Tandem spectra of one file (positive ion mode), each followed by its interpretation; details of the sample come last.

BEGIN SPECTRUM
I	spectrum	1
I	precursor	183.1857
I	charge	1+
183.1855 = 100 "C11H23N2+ (precursor)"; 71.0863 = 21 "C5H11+"; 100.1125 = 19 "C6H14N+ (loss of C5H9N)"; 86.0970 = 18 "C5H12N+ (loss of C6H11N)"; 98.9757 = 8; 124.1121 = 6 "C8H14N+ (loss of C3H9N)"; 84.0814 = 5 "C5H10N+ (loss of C6H13N)"; 98.0969 = 4 "C6H12N+ (loss of C5H11N)"; 116.9862 = 4; 113.1078 = 3 "C6H13N2+ (loss of C5H10)";
181.1697 = 3; 125.1078 = 3 "C7H13N2+ (loss of C4H10)"; 142.0350 = 2; 69.0705 = 2 "C5H9+"; 119.0190 = 2; 101.1157 = 2; 72.0896 = 2; 57.0708 = 2 "C4H9+"; 83.0861 = 2 "C6H11+"; 58.0660 = 2 "C3H8N+";
72.0816 = 2 "C4H10N+"; 141.1385 = 1 "C8H17N2+ (loss of C3H6)"
END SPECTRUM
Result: C11H23N2+; most likely C11H22N2 as [M+H]+. No structure assigned. Elutes at 392 s. Collision energy 30.

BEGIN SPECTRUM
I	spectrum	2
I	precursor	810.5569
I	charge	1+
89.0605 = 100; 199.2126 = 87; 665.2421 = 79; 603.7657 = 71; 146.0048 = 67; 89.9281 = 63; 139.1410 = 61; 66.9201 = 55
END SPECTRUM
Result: Unassigned. Elutes at 395 s. Collision energy 30.

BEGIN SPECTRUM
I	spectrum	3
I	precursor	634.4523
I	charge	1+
89.0603 = 100 "C4H9O2+"; 133.0859 = 57 "C6H13O3+"; 92.0754 = 35; 346.0334 = 28; 57.0706 = 25 "C4H9+"; 71.0861 = 25 "C5H11+"; 230.2134 = 24 "C13H28NO2+"; 59.0613 = 24; 85.1019 = 23 "C6H13+"; 265.7773 = 23;
130.9637 = 22; 108.1336 = 21
END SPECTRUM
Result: Composition C33H64NO10+; not identified further. Elutes at 401 s. Collision energy 30.

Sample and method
Organism: Homo sapiens
Acquired on: Thermo Q Exactive Orbitrap
Material: cultured cells
Strain: mobilized peripheral blood CD34+ cells
Sample: chromatography: Reversed phase; ACQUITY UPLC HSS T3 (150 x 2.1mm,1.8um); group: mPB-CD34+
Data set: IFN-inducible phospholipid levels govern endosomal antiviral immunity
